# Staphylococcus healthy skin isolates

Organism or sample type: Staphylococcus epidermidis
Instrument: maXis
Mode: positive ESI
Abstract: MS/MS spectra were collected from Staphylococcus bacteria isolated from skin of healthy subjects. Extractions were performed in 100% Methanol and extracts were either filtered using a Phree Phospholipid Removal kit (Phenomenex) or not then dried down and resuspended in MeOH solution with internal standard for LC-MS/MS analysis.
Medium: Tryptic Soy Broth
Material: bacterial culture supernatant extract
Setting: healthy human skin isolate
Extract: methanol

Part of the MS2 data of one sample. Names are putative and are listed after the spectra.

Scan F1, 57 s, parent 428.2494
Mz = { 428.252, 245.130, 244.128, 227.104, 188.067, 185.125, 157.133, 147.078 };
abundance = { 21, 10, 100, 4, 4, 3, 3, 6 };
assignment = ["C19H34N5O6+ precursor", "", "C10H18N3O4+", "C10H15N2O4+", "", "", "", ""]
Scan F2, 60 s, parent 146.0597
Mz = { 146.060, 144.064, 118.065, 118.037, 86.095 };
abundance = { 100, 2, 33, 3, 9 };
assignment = ["C9H8NO+ precursor", "", "C8H8N+", "", ""]
Scan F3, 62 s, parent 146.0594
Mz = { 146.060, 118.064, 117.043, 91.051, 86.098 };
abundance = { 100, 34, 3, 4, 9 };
assignment = ["C9H8NO+ precursor", "C8H8N+", "", "", ""]
Scan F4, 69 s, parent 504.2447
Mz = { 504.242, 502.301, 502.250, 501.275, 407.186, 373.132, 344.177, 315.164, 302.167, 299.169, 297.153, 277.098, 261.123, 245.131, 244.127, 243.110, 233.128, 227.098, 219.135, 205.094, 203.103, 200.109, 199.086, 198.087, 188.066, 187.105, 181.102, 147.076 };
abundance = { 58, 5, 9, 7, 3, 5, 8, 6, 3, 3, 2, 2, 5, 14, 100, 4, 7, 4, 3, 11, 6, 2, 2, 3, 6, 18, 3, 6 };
assignment = ["C24H34N5O7+ precursor", "", "", "", "", "", "", "C13H23N4O5+", "", "", "", "", "C14H17N2O3+", "", "", "", "C13H17N2O2+", "", "", "", "C8H15N2O4+", "", "", "", "C6H10N3O4+", "", "", "C5H11N2O3+"]
Scan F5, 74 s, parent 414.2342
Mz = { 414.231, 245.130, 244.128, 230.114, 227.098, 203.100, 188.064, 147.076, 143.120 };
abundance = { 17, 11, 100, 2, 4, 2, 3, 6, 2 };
assignment = ["C18H32N5O6+ precursor", "", "C10H18N3O4+", "", "", "", "", "C5H11N2O3+", ""]
Scan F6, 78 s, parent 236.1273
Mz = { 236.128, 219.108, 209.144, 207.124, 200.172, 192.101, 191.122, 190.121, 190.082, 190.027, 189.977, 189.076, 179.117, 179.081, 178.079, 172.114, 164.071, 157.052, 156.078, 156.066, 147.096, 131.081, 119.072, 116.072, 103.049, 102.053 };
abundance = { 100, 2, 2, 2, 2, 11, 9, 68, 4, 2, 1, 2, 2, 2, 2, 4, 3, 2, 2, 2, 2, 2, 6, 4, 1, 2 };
assignment = ["C13H18NO3+ precursor", "", "", "", "", "C11H14NO2+", "", "C12H16NO+", "", "", "", "", "", "", "", "", "", "", "", "", "", "", "C5H11O3+", "C5H10NO2+", "", ""]
Scan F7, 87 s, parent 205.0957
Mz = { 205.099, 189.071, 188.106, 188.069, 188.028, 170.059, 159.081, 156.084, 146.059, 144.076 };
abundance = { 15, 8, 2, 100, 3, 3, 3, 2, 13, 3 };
assignment = ["C11H13N2O2+ precursor", "", "", "C11H10NO2+", "", "C11H8NO+", "", "", "C9H8NO+", ""]
Scan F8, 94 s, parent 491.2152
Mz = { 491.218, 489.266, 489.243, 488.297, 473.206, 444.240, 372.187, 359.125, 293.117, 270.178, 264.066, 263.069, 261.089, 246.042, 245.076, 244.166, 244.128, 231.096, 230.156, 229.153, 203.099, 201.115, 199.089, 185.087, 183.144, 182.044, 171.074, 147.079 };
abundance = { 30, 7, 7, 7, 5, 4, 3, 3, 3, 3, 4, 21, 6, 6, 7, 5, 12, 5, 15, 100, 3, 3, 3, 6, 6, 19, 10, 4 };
assignment = ["C20H35N4O8S+ precursor", "", "", "", "C20H33N4O7S+", "", "", "", "", "", "", "", "", "", "", "C11H22N3O3+", "C10H18N3O4+", "", "", "C11H21N2O3+", "", "", "", "", "", "C8H8NO4+", "C7H11N2O3+", ""]
Scan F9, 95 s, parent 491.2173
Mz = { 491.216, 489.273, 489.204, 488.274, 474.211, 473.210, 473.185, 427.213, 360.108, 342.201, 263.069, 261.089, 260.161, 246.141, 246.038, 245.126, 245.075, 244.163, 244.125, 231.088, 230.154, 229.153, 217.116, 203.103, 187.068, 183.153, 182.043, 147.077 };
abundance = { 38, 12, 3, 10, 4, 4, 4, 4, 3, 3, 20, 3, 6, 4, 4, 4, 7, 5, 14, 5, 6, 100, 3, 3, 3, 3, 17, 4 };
assignment = ["C20H35N4O8S+ precursor", "", "", "", "", "", "", "", "", "", "", "", "C11H22N3O4+", "", "", "", "", "C11H22N3O3+", "", "", "", "C11H21N2O3+", "", "", "", "", "", ""]
Scan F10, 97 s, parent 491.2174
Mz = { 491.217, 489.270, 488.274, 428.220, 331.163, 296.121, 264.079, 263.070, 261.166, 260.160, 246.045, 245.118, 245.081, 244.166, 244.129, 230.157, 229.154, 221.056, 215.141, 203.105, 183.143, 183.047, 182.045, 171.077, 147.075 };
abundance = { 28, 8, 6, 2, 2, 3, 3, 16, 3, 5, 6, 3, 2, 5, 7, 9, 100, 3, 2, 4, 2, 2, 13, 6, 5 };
assignment = ["C20H35N4O8S+ precursor", "", "", "", "", "", "", "", "", "C11H22N3O4+", "", "", "", "C11H22N3O3+", "C10H18N3O4+", "", "C11H21N2O3+", "", "", "", "", "", "C8H8NO4+", "C7H11N2O3+", "C5H11N2O3+"]
Scan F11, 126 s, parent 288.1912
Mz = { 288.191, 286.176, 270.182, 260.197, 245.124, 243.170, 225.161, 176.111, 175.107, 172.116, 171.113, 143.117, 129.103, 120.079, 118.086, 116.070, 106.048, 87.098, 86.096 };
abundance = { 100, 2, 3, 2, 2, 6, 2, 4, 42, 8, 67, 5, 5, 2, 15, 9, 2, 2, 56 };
assignment = ["C13H26N3O4+ precursor", "", "C13H24N3O3+", "", "", "C12H23N2O3+", "", "", "C7H15N2O3+", "", "C8H15N2O2+", "C7H15N2O+", "C6H13N2O+", "", "C5H12NO2+", "C5H10NO2+", "", "", "C5H12N+"]
Scan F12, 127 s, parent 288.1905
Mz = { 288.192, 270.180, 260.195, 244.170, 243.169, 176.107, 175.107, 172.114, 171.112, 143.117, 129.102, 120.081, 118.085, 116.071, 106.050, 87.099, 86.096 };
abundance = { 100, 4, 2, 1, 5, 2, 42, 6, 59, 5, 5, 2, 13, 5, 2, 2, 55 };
assignment = ["C13H26N3O4+ precursor", "C13H24N3O3+", "", "", "C12H23N2O3+", "", "C7H15N2O3+", "", "C8H15N2O2+", "C7H15N2O+", "C6H13N2O+", "", "C5H12NO2+", "C5H10NO2+", "", "", "C5H12N+"]
Scan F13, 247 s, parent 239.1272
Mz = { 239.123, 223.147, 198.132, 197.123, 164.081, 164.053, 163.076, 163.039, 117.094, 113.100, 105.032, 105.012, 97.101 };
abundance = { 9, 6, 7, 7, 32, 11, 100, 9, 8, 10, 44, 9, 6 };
assignment = ["", "", "", "", "", "", "C10H11O2+", "", "", "", "C7H5O+", "", "C7H13+"]
Scan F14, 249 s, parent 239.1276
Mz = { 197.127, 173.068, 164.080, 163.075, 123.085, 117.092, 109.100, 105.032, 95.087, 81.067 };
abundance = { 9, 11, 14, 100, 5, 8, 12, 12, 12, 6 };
assignment = ["", "", "", "C10H11O2+", "", "C6H13O2+", "C8H13+", "C7H5O+", "C7H11+", ""]
Scan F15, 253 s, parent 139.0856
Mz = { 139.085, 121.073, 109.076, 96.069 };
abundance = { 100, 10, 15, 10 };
assignment = ["C7H11N2O+ precursor", "", "C6H9N2+", ""]
Scan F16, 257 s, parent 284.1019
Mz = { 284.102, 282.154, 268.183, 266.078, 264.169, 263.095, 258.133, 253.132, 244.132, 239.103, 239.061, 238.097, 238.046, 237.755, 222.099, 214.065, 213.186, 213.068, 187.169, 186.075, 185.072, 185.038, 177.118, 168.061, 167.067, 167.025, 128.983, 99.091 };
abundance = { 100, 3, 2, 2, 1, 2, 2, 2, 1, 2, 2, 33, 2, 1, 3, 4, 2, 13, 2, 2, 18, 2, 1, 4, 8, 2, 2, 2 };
assignment = ["C15H14N3O3+ precursor", "", "", "", "", "", "", "", "", "", "", "C14H12N3O+", "", "", "", "", "", "C12H9N2O2+", "", "", "C11H9N2O+", "", "", "", "", "", "", ""]
Scan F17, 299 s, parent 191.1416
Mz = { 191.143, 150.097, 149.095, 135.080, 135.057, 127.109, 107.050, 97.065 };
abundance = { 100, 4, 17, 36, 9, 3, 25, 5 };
assignment = ["C13H19O+ precursor", "", "C10H13O+", "C9H11O+", "", "", "C7H7O+", "C6H9O+"]
Scan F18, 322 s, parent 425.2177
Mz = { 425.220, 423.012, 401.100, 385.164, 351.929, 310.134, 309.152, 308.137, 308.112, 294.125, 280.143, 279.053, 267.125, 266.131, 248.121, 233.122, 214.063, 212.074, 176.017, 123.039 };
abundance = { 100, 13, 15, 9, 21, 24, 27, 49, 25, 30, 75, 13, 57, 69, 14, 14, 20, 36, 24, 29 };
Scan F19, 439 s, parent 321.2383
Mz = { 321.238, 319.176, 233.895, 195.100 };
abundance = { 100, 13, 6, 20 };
assignment = ["C18H34NaO3+ precursor", "", "", "C9H16NaO3+"]
Scan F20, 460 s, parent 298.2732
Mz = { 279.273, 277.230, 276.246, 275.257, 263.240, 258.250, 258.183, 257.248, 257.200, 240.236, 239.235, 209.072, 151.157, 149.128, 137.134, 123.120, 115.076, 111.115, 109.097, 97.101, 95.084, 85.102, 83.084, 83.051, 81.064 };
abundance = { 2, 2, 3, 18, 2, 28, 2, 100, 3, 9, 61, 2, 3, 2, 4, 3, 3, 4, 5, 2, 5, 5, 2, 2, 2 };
assignment = ["", "", "", "", "", "", "", "C16H33O2+", "", "", "C16H31O+", "", "", "", "", "", "", "C8H15+", "", "", "C7H11+", "C6H13+", "", "", ""]
Scan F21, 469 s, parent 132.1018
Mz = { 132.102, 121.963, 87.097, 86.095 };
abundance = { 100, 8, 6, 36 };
assignment = ["C6H14NO2+ precursor", "", "", "C5H12N+"]

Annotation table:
F1 (428.2494): Likely formula C19H33N5O6 ([M+H]+, ion C19H34N5O6+).
Candidates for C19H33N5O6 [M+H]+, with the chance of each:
- CCC(C)C(NC(=O)C(C)N)C(=O)N1CCCC1C(=O)NC(CCC(N)=O)C(=O)O (in silico), p=0.14
- CC(C)CC(NC(=O)C(C)N)C(=O)N1CCCC1C(=O)NC(CCC(N)=O)C(=O)O (in silico), p=0.09
- not listed, p=0.77
F2 (146.0597): Ion formula C9H8NO+; adduct and structure open.
F3 (146.0594): Ion formula C9H8NO+; adduct and structure open. Likely class: Indoles and derivatives.
F4 (504.2447): Likely formula C24H33N5O7 ([M+H]+, ion C24H34N5O7+).
Candidates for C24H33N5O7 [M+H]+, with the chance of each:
- NC(=O)CCC(NC(=O)C1CCCN1C(=O)C(Cc1ccc(O)cc1)NC(=O)C1CCCN1)C(=O)O (in silico), p=0.16
- NC(=O)CCC(NC(=O)C1CCCN1C(=O)C1CCCN1C(=O)C(N)Cc1ccc(O)cc1)C(=O)O (in silico), p=0.03
- not listed, p=0.81
F5 (414.2342): Likely formula C18H31N5O6 ([M+H]+, ion C18H32N5O6+). Likely class: Polypeptides.
Candidates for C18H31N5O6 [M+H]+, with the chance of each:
- CC(N)C(=O)NC(C(=O)N1CCCC1C(=O)NC(CCC(N)=O)C(=O)O)C(C)C (in silico), p=0.06
- CCC(C)C(NC(=O)CN)C(=O)N1CCCC1C(=O)NC(CCC(N)=O)C(=O)O (in silico), p=0.06
- CC(C)CC(NC(=O)CN)C(=O)N1CCCC1C(=O)NC(CCC(N)=O)C(=O)O (in silico), p=0.04
- not listed, p=0.84
F6 (236.1273): Likely formula C13H17NO3 ([M+H]+, ion C13H18NO3+).
Candidates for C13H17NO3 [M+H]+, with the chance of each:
- CC(=O)C(C)NC(Cc1ccccc1)C(=O)O (in silico), p=0.11
- not listed, p=0.89
F7 (205.0957): Neutral formula C11H12N2O2 ([M+H]+); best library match Tryptophan, SMILES c1cccc2[nH]cc(CC(N)C(=O)O)c12. Ambiguous: O=C(O)CNCc1c[nH]c2ccccc12 fits too. (Organoheterocyclic compounds / Indoles and derivatives)
F8 (491.2152): Likely formula C20H34N4O8S ([M+H]+, ion C20H35N4O8S+). Likely class: Polypeptides.
Candidates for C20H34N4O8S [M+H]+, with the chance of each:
- CC(C)CC(NC(=O)C1CCCN1C(=O)C(CC(=O)O)NC(=O)C(N)CCS(C)=O)C(=O)O (in silico), p=0.06
- CCC(C)C(NC(=O)C1CCCN1C(=O)C(CCS(C)=O)NC(=O)C(N)CC(=O)O)C(=O)O (in silico), p=0.05
- not listed, p=0.89
F9 (491.2173): Likely formula C20H34N4O8S ([M+H]+, ion C20H35N4O8S+).
Candidates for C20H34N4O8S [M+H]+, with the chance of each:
- CC(C)CC(NC(=O)C1CCCN1C(=O)C(CC(=O)O)NC(=O)C(N)CCS(C)=O)C(=O)O (in silico), p=0.06
- CCC(C)C(NC(=O)C1CCCN1C(=O)C(CCS(C)=O)NC(=O)C(N)CC(=O)O)C(=O)O (in silico), p=0.05
- not listed, p=0.89
F10 (491.2174): Likely formula C20H34N4O8S ([M+H]+, ion C20H35N4O8S+). Likely class: Polypeptides.
Candidates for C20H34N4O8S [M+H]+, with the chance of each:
- CC(C)CC(NC(=O)C1CCCN1C(=O)C(CC(=O)O)NC(=O)C(N)CCS(C)=O)C(=O)O (in silico), p=0.06
- CCC(C)C(NC(=O)C1CCCN1C(=O)C(CCS(C)=O)NC(=O)C(N)CC(=O)O)C(=O)O (in silico), p=0.05
- not listed, p=0.89
F11 (288.1912): Likely formula C13H25N3O4 ([M+H]+, ion C13H26N3O4+).
Candidates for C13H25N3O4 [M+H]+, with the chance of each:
- Ile-Gly-Val, CCC(C)C(N)C(=O)NCC(=O)NC(C(=O)O)C(C)C, p=0.05
- Leu-Gly-Val, CC(C)CC(N)C(=O)NCC(=O)NC(C(=O)O)C(C)C, p=0.05
- not listed, p=0.90
F12 (288.1905): Likely formula C13H25N3O4 ([M+H]+, ion C13H26N3O4+).
Candidates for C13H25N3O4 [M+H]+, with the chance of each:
- Leu-Gly-Val, CC(C)CC(N)C(=O)NCC(=O)NC(C(=O)O)C(C)C, p=0.28
- Ile-Gly-Val, CCC(C)C(N)C(=O)NCC(=O)NC(C(=O)O)C(C)C, p=0.17
- not listed, p=0.55
F13 (239.1272): Likely formula C13H18O4 ([M+H]+, ion C13H19O4+). Likely class: Benzene and substituted derivatives.
Candidates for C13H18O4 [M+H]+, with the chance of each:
- 1-(2-hydroxypropoxy)propan-2-yl benzoate, CC(O)COCC(C)OC(=O)c1ccccc1, p=0.30
- 3-(3-hydroxypropoxy)propyl benzoate, O=C(OCCCOCCCO)c1ccccc1, p=0.12
- 2-(2-hydroxypropoxy)propyl benzoate, CC(O)COC(C)COC(=O)c1ccccc1, p=0.06
- 1-(1-hydroxypropan-2-yloxy)propan-2-yl benzoate, CC(CO)OCC(C)OC(=O)c1ccccc1, p=0.06
- 2-(1-hydroxypropan-2-yloxy)propyl benzoate, CC(CO)OC(C)COC(=O)c1ccccc1, p=0.03
- not listed, p=0.43
F14 (239.1276): Likely formula C13H18O4 ([M+H]+, ion C13H19O4+). Likely class: Benzene and substituted derivatives.
Candidates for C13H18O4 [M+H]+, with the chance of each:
- 1-(2-hydroxypropoxy)propan-2-yl benzoate, CC(O)COCC(C)OC(=O)c1ccccc1, p=0.30
- 3-(3-hydroxypropoxy)propyl benzoate, O=C(OCCCOCCCO)c1ccccc1, p=0.12
- 2-(2-hydroxypropoxy)propyl benzoate, CC(O)COC(C)COC(=O)c1ccccc1, p=0.06
- 1-(1-hydroxypropan-2-yloxy)propan-2-yl benzoate, CC(CO)OCC(C)OC(=O)c1ccccc1, p=0.06
- 2-(1-hydroxypropan-2-yloxy)propyl benzoate, CC(CO)OC(C)COC(=O)c1ccccc1, p=0.03
- not listed, p=0.43
F15 (139.0856): Likely formula C7H10N2O ([M+H]+, ion C7H11N2O+).
Candidates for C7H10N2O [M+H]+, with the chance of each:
- 2-[methyl(1H-pyrrol-2-yl)amino]acetaldehyde, CN(CC=O)c1ccc[nH]1, p=0.14
- 4,4a,5,8-tetrahydro-2H-pyrido[2,3-d][1,3]oxazine, C1=CNC2=NCOCC2C1, p=0.09
- 1-methyl-4-(oxiran-2-ylmethyl)imidazole, Cn1cnc(CC2CO2)c1, p=0.07
- not listed, p=0.70
F16 (284.1019): Likely formula C15H13N3O3 ([M+H]+, ion C15H14N3O3+).
Candidates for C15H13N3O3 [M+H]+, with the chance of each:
- 2-(9H-pyrido[3,4-b]indole-3-carbonylamino)propanoic acid, CC(NC(=O)c1cc2c(cn1)[nH]c1ccccc12)C(=O)O, p=0.29
- CC(NC(=O)c1nccc2c1[nH]c1ccccc12)C(=O)O (in silico), p=0.15
- not listed, p=0.56
F17 (191.1416): Ion formula C13H19O+; adduct and structure open.
F18 (425.2177): Not annotated.
F19 (321.2383): Ion formula C18H34NaO3+; adduct and structure open. This ion alone may not settle the call.
F20 (298.2732): Ion formula C18H36NO2+; adduct and structure open.
F21 (132.1018): Likely formula C6H13NO2 ([M+H]+, ion C6H14NO2+). Likely class: Carboxylic acids and derivatives.
Candidates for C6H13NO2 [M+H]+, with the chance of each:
- Leucine, CC(C)CC(N)C(=O)O, p=0.30
- Isoleucine, CCC(C)C(N)C(=O)O, p=0.08
- not listed, p=0.62
